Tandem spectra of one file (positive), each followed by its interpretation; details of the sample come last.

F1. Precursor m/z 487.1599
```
> mz 162.0550; int 6
> mz 165.0903; int 9; annotation C10H13O2+
> mz 201.0549; int 13; annotation C12H9O3+
> mz 205.0640; int 8; annotation C15H9O+
> mz 221.0574; int 5
> mz 233.0586; int 11; annotation C16H9O2+
> mz 237.0923; int 8
> mz 242.0822; int 15
> mz 250.0611; int 9
> mz 259.0955; int 20; annotation C15H15O4+
> mz 265.0856; int 20; annotation C17H13O3+
> mz 266.0916; int 5
> mz 278.0547; int 5
> mz 292.0718; int 11; annotation C18H12O4+•
> mz 293.0806; int 26; annotation C18H13O4+
> mz 297.1111; int 5; annotation C18H17O4+
> mz 307.0955; int 23; annotation C19H15O4+
> mz 325.1075; int 100; annotation C19H17O5+
> mz 326.1107; int 17
> mz 327.1425; int 6
> mz 469.1495; int 14; annotation C25H25O9+
> mz 487.1606; int 18; annotation precursor
```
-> Composition C25H27O10+; not identified further. Confidence 0.95. Observed at 209 s.

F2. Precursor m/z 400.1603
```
> mz 116.0486; int 2
> mz 134.0600; int 100; annotation C8H8NO+
> mz 135.0628; int 9
> mz 152.0706; int 6; annotation C8H10NO2+
> mz 153.0542; int 2
> mz 296.1135; int 25; annotation C14H18NO6+
> mz 297.1179; int 3
> mz 339.0835; int 2
> mz 400.1609; int 17; annotation precursor
```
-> Best ion formula, uncertain: C18H26NO9+. Confidence 0.58. Observed at 219 s.

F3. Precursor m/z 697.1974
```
> mz 103.0379; int 2
> mz 127.0387; int 6; annotation C6H7O3+
> mz 145.0490; int 4; annotation C6H9O4+
> mz 167.0675; int 3
> mz 211.0980; int 2
> mz 318.0389; int 3
> mz 333.0600; int 13; annotation C16H13O8+
> mz 343.0431; int 7; annotation C17H11O8+
> mz 358.0706; int 2
> mz 361.0557; int 15; annotation C17H13O9+
> mz 362.0560; int 2
> mz 376.0794; int 5
> mz 391.1021; int 100; annotation C19H19O9+
> mz 392.1071; int 23
> mz 393.1059; int 4
> mz 695.3477; int 2
> mz 697.1967; int 4; annotation precursor
```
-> C31H37O18+; most likely C31H36O18 as [M+H]+. No structure assigned. Confidence 0.97. Observed at 225 s.
Structure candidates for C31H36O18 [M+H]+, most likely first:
- COc1cc(-c2oc3c(OC)c(O)c(OC)c(OC)c3c(=O)c2OC2OC(COC(=O)CC(C)(O)CC(=O)O)C(O)C(O)C2O)ccc1O: 0.26
- not listed: 0.74

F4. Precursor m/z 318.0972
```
> mz 186.0518; int 6; annotation C8H10O5+•
> mz 206.0938; int 3
> mz 214.0500; int 18; annotation C12H8NO3+
> mz 215.0485; int 3
> mz 229.0727; int 4
> mz 242.0447; int 8; annotation C13H8NO4+
> mz 245.0312; int 3
> mz 246.0383; int 3; annotation C12H8NO5+
> mz 257.0671; int 39; annotation C14H11NO4+•
> mz 259.0962; int 11; annotation C15H15O4+
> mz 260.0547; int 6; annotation C13H10NO5+
> mz 269.1247; int 2
> mz 285.0328; int 4
> mz 285.0630; int 28; annotation C15H11NO5+•
> mz 286.0663; int 6
> mz 288.0451; int 3
> mz 302.0691; int 2
> mz 303.0726; int 57; annotation C15H13NO6+•
> mz 304.0759; int 6
> mz 305.0830; int 2
> mz 316.1411; int 3
> mz 318.0975; int 100; annotation precursor
```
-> Composition C16H16NO6+; not identified further. Likely class: Quinolines and derivatives. May be an in-source fragment. Confidence 1.00. Observed at 231 s.

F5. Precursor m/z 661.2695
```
> mz 127.0377; int 21
> mz 143.0667; int 24
> mz 145.1014; int 45; annotation C11H13+
> mz 159.1150; int 30
> mz 173.0963; int 37; annotation C12H13O+
> mz 187.1128; int 41
> mz 191.1066; int 25; annotation C12H15O2+
> mz 205.1214; int 37; annotation C13H17O2+
> mz 207.0667; int 22
> mz 215.1060; int 58; annotation C14H15O2+
> mz 233.1172; int 75; annotation C14H17O3+
> mz 251.1265; int 34; annotation C14H19O4+
> mz 340.1173; int 35
> mz 341.1365; int 25; annotation C20H21O5+
> mz 359.1179; int 33; annotation C12H23O12+
> mz 359.1529; int 22; annotation C13H27O11+
> mz 377.1589; int 39; annotation C20H25O7+
> mz 395.1687; int 100; annotation C20H27O8+
> mz 396.1745; int 20
> mz 521.2007; int 33
> mz 539.2159; int 31
> mz 557.2218; int 41; annotation C26H37O13+
```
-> Composition C30H45O16+; not identified further. Confidence 0.96. Observed at 232 s.

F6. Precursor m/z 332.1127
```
> mz 186.0579; int 2
> mz 203.0600; int 2
> mz 214.0496; int 5; annotation C12H8NO3+
> mz 217.0375; int 2
> mz 228.0664; int 3
> mz 231.0534; int 3
> mz 242.0446; int 7; annotation C13H8NO4+
> mz 243.0492; int 2
> mz 245.0330; int 4
> mz 256.0626; int 3
> mz 259.0492; int 6
> mz 260.0550; int 21; annotation C13H10NO5+
> mz 261.0583; int 3
> mz 274.0717; int 8; annotation C14H12NO5+
> mz 287.0406; int 3
> mz 299.0801; int 5
> mz 302.0659; int 19; annotation C15H12NO6+
> mz 303.0693; int 3
> mz 316.0569; int 3
> mz 317.0894; int 63; annotation C16H15NO6+•
> mz 318.0924; int 11
> mz 332.1134; int 100; annotation precursor
```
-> C17H18NO6+; most likely C17H17NO6 as [M+H]+. No structure assigned. Likely class: Quinolines and derivatives. Confidence 0.99. Observed at 257 s.

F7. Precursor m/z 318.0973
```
> mz 93.0678; int 1
> mz 171.0695; int 2
> mz 186.0526; int 5; annotation C8H10O5+•
> mz 200.0748; int 5
> mz 214.0496; int 2; annotation C12H8NO3+
> mz 229.0737; int 14; annotation C13H11NO3+•
> mz 230.0416; int 3
> mz 230.0784; int 3
> mz 231.0514; int 2
> mz 231.1027; int 2
> mz 242.0436; int 1; annotation C13H8NO4+
> mz 257.0682; int 21; annotation C14H11NO4+•
> mz 259.0952; int 5; annotation C15H15O4+
> mz 273.0605; int 3
> mz 274.0752; int 4
> mz 285.0627; int 27; annotation C15H11NO5+•
> mz 286.0654; int 3
> mz 288.0514; int 1
> mz 302.0619; int 8
> mz 303.0773; int 13
> mz 304.0771; int 3
> mz 318.0975; int 100; annotation precursor
```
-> C16H16NO6+; most likely C16H15NO6 as [M+H]+. No structure assigned. Likely class: Quinolines and derivatives. Confidence 0.95. Observed at 262 s.

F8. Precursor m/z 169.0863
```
> mz 77.0365; int 5
> mz 79.0180; int 7; annotation C5H3O+
> mz 79.0557; int 6
> mz 81.0701; int 90; annotation C6H9+
> mz 107.0831; int 2
> mz 109.0642; int 100; annotation C7H9O+
> mz 109.0999; int 5
> mz 110.0658; int 13
> mz 110.9373; int 7
> mz 123.0804; int 7; annotation C8H11O+
> mz 124.0518; int 6
> mz 125.9882; int 6
> mz 141.0909; int 30; annotation C8H13O2+
> mz 156.0729; int 6
> mz 169.0867; int 10; annotation precursor
```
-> Composition C9H13O3+; not identified further. Confidence 1.00. Observed at 266 s.

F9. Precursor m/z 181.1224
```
> mz 85.0685; int 6
> mz 91.0539; int 7; annotation C7H7+
> mz 95.0829; int 8
> mz 97.9912; int 14
> mz 107.0855; int 13; annotation C8H11+
> mz 109.0406; int 5
> mz 111.0449; int 58; annotation C6H7O2+
> mz 112.0463; int 7
> mz 121.0648; int 5; annotation C8H9O+
> mz 123.0782; int 15
> mz 125.0287; int 6
> mz 125.0589; int 33; annotation C7H9O2+
> mz 130.0788; int 9
> mz 135.1154; int 20
> mz 139.0749; int 6; annotation C8H11O2+
> mz 145.0990; int 13
> mz 159.0526; int 6
> mz 163.1121; int 25; annotation C11H15O+
> mz 164.1149; int 7
> mz 167.0538; int 6
> mz 169.0817; int 5
> mz 181.1234; int 100; annotation precursor
```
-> Composition C11H17O2+; not identified further. Confidence 1.00. Observed at 269 s.
Structure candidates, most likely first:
- Dihydroactinidiolide, CC1(C)CCCC2(C)OC(=O)C=C12 as [M+H]+: 0.25
- 2,2,3-trimethyl-3,5,6,7-tetrahydro-1-benzofuran-4-one, CC1C2=C(CCCC2=O)OC1(C)C as [M+H]+: 0.13
- 3-hexylidene-4-hydroxy-5-methyloxolan-2-one, CCCCCC=C1C(=O)OC(C)C1O as [M+H-H2O]+: 0.07
- not listed: 0.55

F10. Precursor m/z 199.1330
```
> mz 81.0703; int 6; annotation C6H9+
> mz 95.0483; int 11; annotation C6H7O+
> mz 107.0831; int 3
> mz 109.0635; int 3
> mz 111.0436; int 44; annotation C6H7O2+
> mz 111.0793; int 4
> mz 112.0473; int 4
> mz 121.0656; int 5
> mz 123.0443; int 13
> mz 123.0813; int 4
> mz 125.0589; int 10; annotation C7H9O2+
> mz 127.0753; int 18; annotation C7H11O2+
> mz 135.0817; int 6
> mz 135.1167; int 9; annotation C10H15+
> mz 141.0577; int 9
> mz 141.0910; int 20; annotation C8H13O2+
> mz 155.0714; int 9
> mz 163.1109; int 29; annotation C11H15O+
> mz 169.0875; int 10
> mz 176.0421; int 3
> mz 181.0724; int 4
> mz 181.1217; int 100; annotation C11H17O2+
```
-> C11H19O3+; most likely C11H18O3 as [M+H]+. No structure assigned. Confidence 0.96. Observed at 269 s.

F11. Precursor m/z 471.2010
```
> mz 95.0130; int 10; annotation C5H3O2+
> mz 133.0642; int 6; annotation C9H9O+
> mz 161.0593; int 51; annotation C10H9O2+
> mz 162.0650; int 6
> mz 175.0739; int 5
> mz 175.1128; int 7
> mz 187.0734; int 6
> mz 201.0888; int 5
> mz 205.0502; int 8
> mz 213.0904; int 8; annotation C14H13O2+
> mz 229.0852; int 7
> mz 339.1959; int 6; annotation C22H27O3+
> mz 365.1737; int 4; annotation C23H25O4+
> mz 367.1908; int 11; annotation C23H27O4+
> mz 407.1875; int 5
> mz 409.2019; int 9; annotation C25H29O5+
> mz 411.1794; int 6; annotation C24H27O6+
> mz 425.1957; int 52; annotation C25H29O6+
> mz 426.1987; int 13
> mz 427.2093; int 19; annotation C25H31O6+
> mz 453.1937; int 6
> mz 471.2000; int 100; annotation precursor
```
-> Formula C26H30O8, ion [M+H]+. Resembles Limonin (CC1(C)OC2CC(=O)OCC23C1CC(=O)C1(C)C3CCC2(C)C(c3ccoc3)OC(=O)C3OC321) but not peak for peak; possibly an isomer. Compound class: Lipids and lipid-like molecules / Prenol lipids. Observed at 287 s.

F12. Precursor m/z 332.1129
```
> mz 228.0644; int 3; annotation C13H10NO3+
> mz 242.0812; int 3; annotation C14H12NO3+
> mz 243.0900; int 4
> mz 245.0687; int 3; annotation C13H11NO4+•
> mz 256.0605; int 6; annotation C14H10NO4+
> mz 269.0686; int 2
> mz 270.0765; int 2; annotation C15H12NO4+
> mz 271.0838; int 8; annotation C15H13NO4+•
> mz 272.0881; int 1
> mz 273.0634; int 2
> mz 274.0699; int 2; annotation C14H12NO5+
> mz 284.0550; int 13; annotation C15H10NO5+
> mz 286.0714; int 6; annotation C15H12NO5+
> mz 288.0873; int 17; annotation C15H14NO5+
> mz 289.0896; int 3
> mz 299.0789; int 24; annotation C16H13NO5+•
> mz 300.0840; int 5
> mz 302.0652; int 16; annotation C15H12NO6+
> mz 303.0699; int 3
> mz 316.0804; int 5; annotation C16H14NO6+
> mz 317.0893; int 8; annotation C16H15NO6+•
> mz 332.1124; int 100; annotation precursor
```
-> C17H18NO6+; most likely C17H17NO6 as [M+H]+. No structure assigned. Likely class: Quinolines and derivatives. Confidence 0.99. Observed at 324 s.

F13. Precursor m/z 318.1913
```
> mz 107.0854; int 37; annotation C8H11+
> mz 117.0696; int 4
> mz 135.0799; int 68; annotation C9H11O+
> mz 136.0839; int 7
> mz 153.0905; int 3
> mz 163.0754; int 74; annotation C10H11O2+
> mz 164.0786; int 8
> mz 167.1069; int 13; annotation C10H15O2+
> mz 177.0902; int 3
> mz 181.1222; int 66; annotation C11H17O2+
> mz 182.1262; int 8
> mz 191.1063; int 10; annotation C12H15O2+
> mz 195.1019; int 13
> mz 209.1169; int 24; annotation C12H17O3+
> mz 210.1211; int 3
> mz 227.1270; int 5; annotation C12H19O4+
> mz 237.1129; int 4
> mz 241.1437; int 70; annotation C13H21O4+
> mz 242.1478; int 11
> mz 255.1242; int 7
> mz 269.1386; int 100; annotation C14H21O5+
> mz 270.1429; int 17
```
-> C15H28NO6+; most likely C15H24O6 as [M+NH4]+. No structure assigned. Confidence 0.96. Observed at 334 s.

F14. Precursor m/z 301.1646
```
> mz 107.0852; int 47; annotation C8H11+
> mz 115.0543; int 4; annotation C9H7+
> mz 117.0700; int 7; annotation C9H9+
> mz 135.0802; int 88; annotation C9H11O+
> mz 139.1108; int 4; annotation C9H15O+
> mz 145.0636; int 6; annotation C10H9O+
> mz 153.0916; int 5; annotation C9H13O2+
> mz 163.0742; int 100; annotation C10H11O2+
> mz 164.0791; int 12
> mz 167.1073; int 28; annotation C10H15O2+
> mz 175.0442; int 8
> mz 176.0413; int 4
> mz 181.1222; int 58; annotation C11H17O2+
> mz 182.1267; int 16
> mz 195.1020; int 12; annotation C11H15O3+
> mz 196.1057; int 9
> mz 209.1180; int 41
> mz 210.1197; int 9
> mz 241.1432; int 86; annotation C13H21O4+
> mz 242.1454; int 13
> mz 269.1374; int 41; annotation C14H21O5+
> mz 270.1427; int 6
```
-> Composition C15H25O6+; not identified further. Another ion of the same compound would help confirm this. Confidence 0.91. Observed at 336 s.

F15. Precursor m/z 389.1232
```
> mz 165.0532; int 1
> mz 273.0423; int 2
> mz 283.0564; int 1
> mz 285.0753; int 2; annotation C16H13O5+
> mz 297.0752; int 2; annotation C17H13O5+
> mz 301.0323; int 1
> mz 313.0706; int 7; annotation C17H13O6+
> mz 314.0750; int 2
> mz 316.0564; int 2; annotation C16H12O7+•
> mz 325.0712; int 2; annotation C18H13O6+
> mz 331.0805; int 12; annotation C17H15O7+
> mz 332.0841; int 3
> mz 341.0643; int 2; annotation C18H13O7+
> mz 343.0783; int 1
> mz 349.1414; int 3
> mz 350.1423; int 1
> mz 355.0822; int 1
> mz 356.0888; int 9; annotation C19H16O7+•
> mz 359.0764; int 6; annotation C18H15O8+
> mz 373.0932; int 4
> mz 374.1015; int 5
> mz 389.1234; int 100; annotation precursor
```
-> [M+H]+ of C20H20O8: Artemetin, COc1ccc(-c2oc3cc(OC)c(OC)c(O)c3c(=O)c2OC)cc1OC, or an isomer much like it. Likely class: Flavonoids. Confidence 0.96. Observed at 352 s.
Structure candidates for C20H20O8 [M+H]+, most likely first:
- Artemetin, COc1ccc(-c2oc3cc(OC)c(OC)c(O)c3c(=O)c2OC)cc1OC: 0.21
- not listed: 0.79

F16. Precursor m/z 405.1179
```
> mz 259.0597; int 2; annotation C14H11O5+
> mz 273.0757; int 2; annotation C15H13O5+
> mz 286.0479; int 2
> mz 289.0334; int 2; annotation C14H9O7+
> mz 317.0250; int 2
> mz 329.0639; int 2; annotation C17H13O7+
> mz 332.0533; int 13; annotation C16H12O8+•
> mz 333.0571; int 3
> mz 335.1208; int 2
> mz 347.0747; int 24; annotation C17H15O8+
> mz 348.0794; int 4
> mz 357.0607; int 11; annotation C18H13O8+
> mz 359.0409; int 2
> mz 372.0827; int 3; annotation C19H16O8+•
> mz 373.0878; int 5
> mz 375.0710; int 20; annotation C18H15O9+
> mz 376.0756; int 5
> mz 389.0872; int 2; annotation C19H17O9+
> mz 390.0947; int 5; annotation C19H18O9+•
> mz 391.1012; int 2; annotation C19H19O9+
> mz 403.1310; int 3
> mz 405.1186; int 100; annotation precursor
```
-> Composition C20H21O9+; not identified further. Likely class: Flavonoids. Confidence 1.00. Observed at 352 s.

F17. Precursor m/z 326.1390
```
> mz 227.0574; int 3
> mz 239.0703; int 2
> mz 255.0528; int 13; annotation C14H9NO4+•
> mz 256.0555; int 2
> mz 270.0762; int 100; annotation C15H12NO4+
> mz 271.0813; int 15
> mz 285.1129; int 3
> mz 326.1389; int 13; annotation precursor
```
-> Composition C19H20NO4+; not identified further. Confidence 1.00. Observed at 368 s.

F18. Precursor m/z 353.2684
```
> mz 81.0695; int 12; annotation C6H9+
> mz 93.0689; int 7; annotation C7H9+
> mz 95.0858; int 17; annotation C7H11+
> mz 107.0841; int 8
> mz 109.0998; int 16
> mz 119.0852; int 7; annotation C9H11+
> mz 121.1009; int 12; annotation C9H13+
> mz 123.1161; int 15; annotation C9H15+
> mz 131.0860; int 5; annotation C10H11+
> mz 135.1172; int 14; annotation C10H15+
> mz 145.1004; int 8; annotation C11H13+
> mz 149.1315; int 12; annotation C11H17+
> mz 159.1152; int 8
> mz 163.1474; int 12; annotation C12H19+
> mz 173.1329; int 5; annotation C13H17+
> mz 187.1488; int 6
> mz 233.2234; int 5
> mz 243.2094; int 23; annotation C18H27+
> mz 261.2206; int 100; annotation C18H29O+
> mz 262.2248; int 17
> mz 335.2594; int 16
> mz 353.2670; int 80; annotation precursor
```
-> Composition C21H37O4+; not identified further. Likely class: Fatty Acyls. Confidence 1.00. Observed at 380 s.

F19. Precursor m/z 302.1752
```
> mz 81.0686; int 5
> mz 107.0497; int 6; annotation C7H7O+
> mz 123.1180; int 5
> mz 133.0278; int 6; annotation C8H5O2+
> mz 134.0609; int 5
> mz 135.0437; int 22; annotation C8H7O2+
> mz 159.0804; int 7; annotation C11H11O+
> mz 160.0402; int 3
> mz 175.0751; int 6; annotation C11H11O2+
> mz 178.0499; int 100; annotation C9H8NO3+
> mz 179.0562; int 11
> mz 181.1217; int 4; annotation C11H17O2+
> mz 189.0934; int 6
> mz 192.0640; int 10
> mz 201.0914; int 5; annotation C13H13O2+
> mz 206.0806; int 8; annotation C11H12NO3+
> mz 220.0973; int 15; annotation C12H14NO3+
> mz 221.1001; int 4
> mz 234.1102; int 3
> mz 246.1106; int 6
> mz 257.1540; int 12; annotation C17H21O2+
> mz 302.1752; int 28; annotation precursor
```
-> C18H24NO3+; most likely C18H23NO3 as [M+H]+. No structure assigned. Likely class: Prenol lipids. Confidence 0.97. Observed at 399 s.

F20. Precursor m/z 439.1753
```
> mz 123.0801; int 3
> mz 159.0419; int 2
> mz 165.0180; int 2
> mz 177.0184; int 8; annotation C9H5O4+
> mz 177.0545; int 5; annotation C10H9O3+
> mz 201.0573; int 2
> mz 219.0656; int 100; annotation C12H11O4+
> mz 220.0696; int 10
> mz 229.0734; int 2
> mz 360.1830; int 3
> mz 379.1555; int 5
> mz 421.1649; int 82; annotation C25H25O6+
> mz 422.1667; int 22
> mz 423.1689; int 2
> mz 437.1987; int 6
> mz 439.1784; int 31; annotation precursor
```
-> C25H27O7+; most likely C25H26O7 as [M+H]+. No structure assigned. Confidence 0.97. Observed at 399 s.

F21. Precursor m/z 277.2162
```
> mz 79.0541; int 13; annotation C6H7+
> mz 81.0689; int 10; annotation C6H9+
> mz 91.0545; int 5; annotation C7H7+
> mz 93.0692; int 22; annotation C7H9+
> mz 95.0864; int 9; annotation C7H11+
> mz 105.0704; int 9; annotation C8H9+
> mz 107.0853; int 20; annotation C8H11+
> mz 109.1005; int 16; annotation C8H13+
> mz 117.0687; int 4
> mz 121.1006; int 27; annotation C9H13+
> mz 122.1031; int 5
> mz 125.1026; int 5
> mz 133.1019; int 9; annotation C10H13+
> mz 135.1170; int 25; annotation C10H15+
> mz 136.1185; int 6
> mz 139.1100; int 4
> mz 145.0975; int 4
> mz 147.1196; int 8
> mz 149.1319; int 19; annotation C11H17+
> mz 213.1601; int 7
> mz 241.1996; int 5
> mz 277.2172; int 100; annotation precursor
```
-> Composition C18H29O2+; not identified further. Confidence 1.00. Observed at 401 s.

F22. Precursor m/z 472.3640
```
> mz 93.0726; int 6
> mz 95.0853; int 2
> mz 111.0841; int 2
> mz 213.0527; int 3
> mz 229.0849; int 9
> mz 230.0380; int 2
> mz 233.1329; int 4; annotation C18H17+
> mz 236.1500; int 75
> mz 237.1486; int 5; annotation C14H21O3+
> mz 245.0831; int 2
> mz 257.0693; int 4
> mz 365.0635; int 3
> mz 375.1977; int 3
> mz 395.2321; int 4
> mz 405.1613; int 3
> mz 422.3859; int 3
> mz 423.1911; int 3
> mz 428.1779; int 4
> mz 454.3478; int 12
> mz 455.3527; int 6
> mz 460.2227; int 2
> mz 472.3656; int 100; annotation precursor
```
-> Level 3: LDGTS 16:1 | C26H49NO6 | [M+H]+. Observed at 420 s.

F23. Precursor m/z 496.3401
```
> mz 81.0698; int 13; annotation C6H9+
> mz 85.0282; int 7; annotation C4H5O2+
> mz 91.0373; int 3
> mz 95.0869; int 5
> mz 97.0276; int 6; annotation C5H5O2+
> mz 104.1061; int 15; annotation C5H14NO+
> mz 109.1022; int 5
> mz 125.0001; int 4
> mz 144.1002; int 5
> mz 162.1127; int 6; annotation C7H16NO3+
> mz 184.0744; int 38; annotation C12H10NO+
> mz 236.1490; int 100
> mz 237.1550; int 9
> mz 251.0655; int 5
> mz 263.2411; int 4
> mz 265.0844; int 4
> mz 337.2761; int 20
> mz 338.2859; int 4
> mz 480.3704; int 10
> mz 481.3198; int 6
> mz 481.3753; int 5
> mz 496.3401; int 47; annotation precursor
```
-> Level 3: LPC 16:0 | C24H50NO7P | [M+H]+. Observed at 437 s.

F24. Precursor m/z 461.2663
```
> mz 81.0699; int 4; annotation C6H9+
> mz 95.0857; int 4; annotation C7H11+
> mz 109.1010; int 3
> mz 121.0997; int 2
> mz 127.0148; int 3
> mz 155.0102; int 3
> mz 183.0423; int 10; annotation C5H12O5P+
> mz 201.0519; int 7; annotation C5H14O6P+
> mz 261.2211; int 4
> mz 335.2583; int 100; annotation C21H35O3+
> mz 336.2622; int 23
> mz 337.2639; int 2
> mz 445.2960; int 3
```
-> C23H42O7P+; most likely C23H41O7P as [M+H]+. No structure assigned. Likely class: Glycerophospholipids. Confidence 0.99. Observed at 450 s.
Structure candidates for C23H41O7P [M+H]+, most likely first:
- CCC=CCC=CCC=CCCCCCCCC(=O)OCC(O)COP(=O)(O)OCC: 0.44
- CCC=CCC=CCC=CCCCCCCCC(=O)OC(CO)COP(=O)(O)OCC (in silico): 0.04
- not listed: 0.52

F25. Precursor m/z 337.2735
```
> mz 79.0532; int 3; annotation C6H7+
> mz 81.0693; int 14; annotation C6H9+
> mz 83.0502; int 3
> mz 93.0692; int 6; annotation C7H9+
> mz 95.0858; int 7; annotation C7H11+
> mz 96.0905; int 3
> mz 97.1042; int 3
> mz 107.0869; int 3
> mz 109.1007; int 8; annotation C8H13+
> mz 121.0999; int 4
> mz 123.1168; int 2; annotation C9H15+
> mz 133.1031; int 5
> mz 134.1090; int 3; annotation C10H14+•
> mz 137.1320; int 2; annotation C10H17+
> mz 147.1163; int 4; annotation C11H15+
> mz 151.1438; int 2
> mz 163.1461; int 3
> mz 263.2361; int 2; annotation C18H31O+
> mz 264.2404; int 3
> mz 311.1579; int 3
> mz 335.2161; int 3
> mz 337.2742; int 100; annotation precursor
```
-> Composition C21H37O3+; not identified further. Confidence 0.99. Observed at 519 s.

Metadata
Organism: Citrus sinensis
Instrument: maXis 4G
Preparation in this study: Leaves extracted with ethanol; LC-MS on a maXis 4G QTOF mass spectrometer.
Extract: ethanol
Method: maXis 4G LC-MS
Material: leaf
Project: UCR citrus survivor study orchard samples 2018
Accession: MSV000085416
